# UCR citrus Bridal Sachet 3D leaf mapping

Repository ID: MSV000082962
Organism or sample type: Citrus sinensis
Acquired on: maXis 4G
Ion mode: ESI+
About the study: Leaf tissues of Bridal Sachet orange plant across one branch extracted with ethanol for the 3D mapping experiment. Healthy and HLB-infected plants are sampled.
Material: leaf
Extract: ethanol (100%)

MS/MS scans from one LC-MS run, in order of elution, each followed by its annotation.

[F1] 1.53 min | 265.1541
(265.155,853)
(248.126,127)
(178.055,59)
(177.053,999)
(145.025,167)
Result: C14H20N2O3, seen as [M+H]+; assigned to Feruloylputrescine, COc1cc(C=CC(=O)NCCCCN)ccc1O. Class: Cinnamic acids and derivatives.
Structure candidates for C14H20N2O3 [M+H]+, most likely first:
Feruloylputrescine, COc1cc(C=CC(=O)NCCCCN)ccc1O, p=99%
not listed, p=1%
Fragment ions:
177.053 = C10H9O3+ feruloyl acylium
248.126 = C14H18NO3+ loss of NH3
265.155 = C14H21N2O3+ precursor

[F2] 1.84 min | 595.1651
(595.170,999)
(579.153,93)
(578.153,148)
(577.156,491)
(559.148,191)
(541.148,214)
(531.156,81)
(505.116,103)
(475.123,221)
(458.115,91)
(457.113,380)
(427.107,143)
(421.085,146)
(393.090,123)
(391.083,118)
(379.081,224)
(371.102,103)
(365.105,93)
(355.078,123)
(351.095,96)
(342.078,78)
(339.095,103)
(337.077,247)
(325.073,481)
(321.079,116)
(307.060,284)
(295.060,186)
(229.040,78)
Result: Composition C27H31O15+; not identified further.
Fragment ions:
295.060 = C17H11O5+
307.060 = C18H11O5+
321.079 = C12H17O10+
325.073 = C11H17O11+
337.077 = C12H17O11+
355.078 = C19H15O7+
365.105 = C14H21O11+
391.083 = C15H19O12+
393.090 = C11H21O15+
427.107 = C15H23O14+
475.123 = C23H23O11+
541.148 = C24H29O14+ loss of C3H2O
559.148 = C27H27O13+ loss of 2 H2O
577.156 = C27H29O14+ loss of H2O
595.170 = C27H31O15+ precursor

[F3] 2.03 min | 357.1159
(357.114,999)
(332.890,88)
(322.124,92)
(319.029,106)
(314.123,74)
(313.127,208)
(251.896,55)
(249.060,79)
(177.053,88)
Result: Likely formula C14H22O9 ([M+Na]+, ion C14H22NaO9+). Another ion of the same compound would help confirm this.
Fragment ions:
249.060 = C9H13O8+
313.127 = C13H22NaO7+ loss of CO2
357.114 = C14H22NaO9+ precursor

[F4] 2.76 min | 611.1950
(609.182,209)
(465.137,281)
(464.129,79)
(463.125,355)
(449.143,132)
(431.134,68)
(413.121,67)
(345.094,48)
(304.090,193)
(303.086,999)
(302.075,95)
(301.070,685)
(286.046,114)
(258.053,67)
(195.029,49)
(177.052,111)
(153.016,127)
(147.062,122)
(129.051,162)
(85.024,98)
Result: Composition C28H35O15+; not identified further. Class: Flavonoids.
Fragment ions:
177.052 = C10H9O3+
195.029 = C9H7O5+
301.070 = C16H13O6+
303.086 = C16H15O6+
345.094 = C18H17O7+
413.121 = C22H21O8+
431.134 = C22H23O9+
449.143 = C22H25O10+
463.125 = C22H23O11+
465.137 = C22H25O11+

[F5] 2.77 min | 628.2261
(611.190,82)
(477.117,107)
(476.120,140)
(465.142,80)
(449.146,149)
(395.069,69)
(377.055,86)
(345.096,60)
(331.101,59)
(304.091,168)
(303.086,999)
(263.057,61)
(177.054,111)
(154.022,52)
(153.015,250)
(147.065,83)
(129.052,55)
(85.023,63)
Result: Hesperidin, COc1ccc(C2CC(=O)c3c(O)cc(OC4OC(COC5OC(C)C(O)C(O)C5O)C(O)C(O)C4O)cc3O2)cc1O or a close isomer (C28H34O15, [M+NH4]+).
Structure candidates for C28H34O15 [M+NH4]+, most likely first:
Hesperidin, COc1ccc(C2CC(=O)c3c(O)cc(OC4OC(COC5OC(C)C(O)C(O)C5O)C(O)C(O)C4O)cc3O2)cc1O, p=35%
Neohesperidin, COc1ccc(C2CC(=O)c3c(O)cc(OC4OC(CO)C(O)C(O)C4OC4OC(C)C(O)C(O)C4O)cc3O2)cc1O, p=11%
Clematin, COc1cc(C2CC(=O)c3c(O)cc(OC4OC(COC5OC(C)C(O)C(O)C5O)C(O)C(O)C4O)cc3O2)ccc1O, p=4%
not listed, p=50%
Fragment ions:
147.065 = C6H11O4+
177.054 = C10H9O3+
303.086 = C16H15O6+
331.101 = C14H19O9+
345.096 = C18H17O7+
377.055 = C10H17O15+
611.190 = C28H35O15+ loss of NH3

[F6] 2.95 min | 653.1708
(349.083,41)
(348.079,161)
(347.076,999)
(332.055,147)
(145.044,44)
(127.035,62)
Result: Composition C29H33O17+; not identified further.
Fragment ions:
347.076 = C17H15O8+

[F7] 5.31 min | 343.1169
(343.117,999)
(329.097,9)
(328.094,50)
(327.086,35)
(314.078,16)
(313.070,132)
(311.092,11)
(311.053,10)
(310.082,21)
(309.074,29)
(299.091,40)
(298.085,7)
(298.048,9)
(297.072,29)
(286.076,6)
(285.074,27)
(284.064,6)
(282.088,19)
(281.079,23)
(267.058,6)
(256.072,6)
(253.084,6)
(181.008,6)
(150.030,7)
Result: [M+H]+ of C19H18O6. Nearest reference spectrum Scutellarein tetramethyl ether, COc1ccc(-c2cc(=O)c3c(OC)c(OC)c(OC)cc3o2)cc1; the fit is partial, so an isomer is as likely. (Phenylpropanoids and polyketides > Flavonoids).
Fragment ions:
253.084 = C16H13O3+ loss of C3H6O3
281.079 = C17H13O4+ loss of C2H6O2
285.074 = C16H13O5+ loss of C3H6O
297.072 = C17H13O5+ loss of C2H6O
299.091 = C17H15O5+ loss of C2H4O
309.074 = C18H13O5+ loss of CH6O
311.092 = C18H15O5+ loss of CH4O
313.070 = C17H13O6+ loss of C2H6
327.086 = C18H15O6+ loss of CH4
343.117 = C19H19O6+ precursor

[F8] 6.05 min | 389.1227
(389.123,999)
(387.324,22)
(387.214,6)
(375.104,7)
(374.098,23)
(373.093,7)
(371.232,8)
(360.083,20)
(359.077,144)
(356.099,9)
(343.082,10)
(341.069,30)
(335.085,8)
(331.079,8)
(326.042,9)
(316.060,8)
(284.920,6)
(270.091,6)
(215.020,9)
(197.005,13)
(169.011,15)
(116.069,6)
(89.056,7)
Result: 5-Demethylnobiletin, COc1ccc(-c2cc(=O)c3c(O)c(OC)c(OC)c(OC)c3o2)cc1OC or a close isomer (C20H20O8, [M+H]+). Class: Flavonoids.
Structure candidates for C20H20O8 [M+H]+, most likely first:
5-Demethylnobiletin, COc1ccc(-c2cc(=O)c3c(O)c(OC)c(OC)c(OC)c3o2)cc1OC, p=41%
UNII-8YB4C23QVN, COc1ccc(-c2cc(=O)c3c(OC)c(OC)c(O)c(OC)c3o2)cc1OC, p=7%
not listed, p=52%
Fragment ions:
169.011 = C7H5O5+
331.079 = C17H15O7+ loss of C3H6O
343.082 = C18H15O7+ loss of C2H6O
359.077 = C18H15O8+ loss of C2H6
373.093 = C19H17O8+ loss of CH4
389.123 = C20H21O8+ precursor

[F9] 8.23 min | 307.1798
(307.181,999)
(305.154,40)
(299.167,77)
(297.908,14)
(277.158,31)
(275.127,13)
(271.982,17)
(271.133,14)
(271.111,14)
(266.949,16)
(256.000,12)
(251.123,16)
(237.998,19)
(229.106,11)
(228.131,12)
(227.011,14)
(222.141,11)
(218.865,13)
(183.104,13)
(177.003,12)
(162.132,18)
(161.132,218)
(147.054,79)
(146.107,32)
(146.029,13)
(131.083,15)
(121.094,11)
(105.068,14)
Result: Composition C20H23N2O+; not identified further. Class: Diazanaphthalenes.
Fragment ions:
105.068 = C8H9+
147.054 = C8H7N2O+
161.132 = C12H17+
307.181 = C20H23N2O+ precursor

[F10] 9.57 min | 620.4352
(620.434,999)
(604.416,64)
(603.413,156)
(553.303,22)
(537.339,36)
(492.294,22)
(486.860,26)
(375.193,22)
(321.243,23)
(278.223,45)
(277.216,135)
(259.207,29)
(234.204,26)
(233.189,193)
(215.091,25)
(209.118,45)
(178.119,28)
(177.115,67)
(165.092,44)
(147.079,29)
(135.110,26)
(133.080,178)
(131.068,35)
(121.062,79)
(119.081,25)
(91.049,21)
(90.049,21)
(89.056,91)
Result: Composition C32H62NO10+; not identified further. Class: Benzene and substituted derivatives.
Fragment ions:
147.079 = C10H11O+
209.118 = C12H17O3+
215.091 = C10H15O5+
234.204 = C12H28NO3+
277.216 = C18H29O2+
321.243 = C20H33O3+
603.413 = C32H59O10+ loss of NH3
620.434 = C32H62NO10+ precursor

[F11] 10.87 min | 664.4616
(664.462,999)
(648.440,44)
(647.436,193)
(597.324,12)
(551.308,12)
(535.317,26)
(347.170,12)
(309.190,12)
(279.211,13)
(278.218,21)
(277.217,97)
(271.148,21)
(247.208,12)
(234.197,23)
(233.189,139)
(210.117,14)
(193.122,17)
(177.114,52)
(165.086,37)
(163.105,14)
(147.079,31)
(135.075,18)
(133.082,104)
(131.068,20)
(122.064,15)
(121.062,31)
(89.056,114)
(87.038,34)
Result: Composition C34H66NO11+; not identified further. Class: Benzene and substituted derivatives.
Fragment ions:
147.079 = C10H11O+
193.122 = C12H17O2+
271.148 = C21H19+
277.217 = C18H29O2+
279.211 = C21H27+
309.190 = C14H29O7+
347.170 = C16H27O8+
647.436 = C34H63O11+ loss of NH3
664.462 = C34H66NO11+ precursor

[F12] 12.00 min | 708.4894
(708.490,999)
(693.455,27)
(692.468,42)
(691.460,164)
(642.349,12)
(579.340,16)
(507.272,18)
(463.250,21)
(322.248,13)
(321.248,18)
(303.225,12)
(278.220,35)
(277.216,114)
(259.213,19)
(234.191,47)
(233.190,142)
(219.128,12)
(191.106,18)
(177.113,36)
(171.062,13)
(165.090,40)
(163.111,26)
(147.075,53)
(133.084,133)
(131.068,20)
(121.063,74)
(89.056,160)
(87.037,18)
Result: Likely formula C36H66O12 ([M+NH4]+, ion C36H70NO12+).
Structure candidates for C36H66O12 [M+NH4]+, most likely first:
Octoxynol-11, CC(C)(C)CC(C)(C)c1ccc(OCCOCCOCCOCCOCCOCCOCCOCCOCCOCCOCCO)cc1, p=51%
CCCCCCCCc1ccc(OCCOCCOCCOCCOCCOCCOCCOCCOCCOCCOCCO)cc1, p=11%
not listed, p=38%
Fragment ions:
163.111 = C11H15O+
177.113 = C8H17O4+
191.106 = C12H15O2+
277.216 = C18H29O2+
463.250 = C22H39O10+
579.340 = C28H51O12+
691.460 = C36H67O12+ loss of NH3
708.490 = C36H70NO12+ precursor

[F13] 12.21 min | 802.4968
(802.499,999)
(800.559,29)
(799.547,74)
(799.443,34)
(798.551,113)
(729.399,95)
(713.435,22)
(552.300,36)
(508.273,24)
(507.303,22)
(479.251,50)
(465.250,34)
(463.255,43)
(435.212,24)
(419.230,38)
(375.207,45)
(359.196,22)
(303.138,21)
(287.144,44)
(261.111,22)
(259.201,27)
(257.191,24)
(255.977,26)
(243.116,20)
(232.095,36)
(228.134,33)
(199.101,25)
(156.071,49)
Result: Unassigned.

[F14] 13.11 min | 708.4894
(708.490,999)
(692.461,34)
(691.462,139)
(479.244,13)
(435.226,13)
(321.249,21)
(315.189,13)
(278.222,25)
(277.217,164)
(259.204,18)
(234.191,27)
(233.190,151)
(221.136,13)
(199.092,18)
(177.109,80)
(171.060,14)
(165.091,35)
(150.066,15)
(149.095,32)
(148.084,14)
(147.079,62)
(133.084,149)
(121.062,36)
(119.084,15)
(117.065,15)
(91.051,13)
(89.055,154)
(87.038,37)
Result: Composition C36H70NO12+; not identified further.
Fragment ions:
119.084 = C9H11+
147.079 = C10H11O+
149.095 = C10H13O+
221.136 = C10H21O5+
259.204 = C18H27O+
277.217 = C18H29O2+
479.244 = C22H39O11+
691.462 = C36H67O12+ loss of NH3
692.461 = C35H66NO12+ loss of CH4
708.490 = C36H70NO12+ precursor
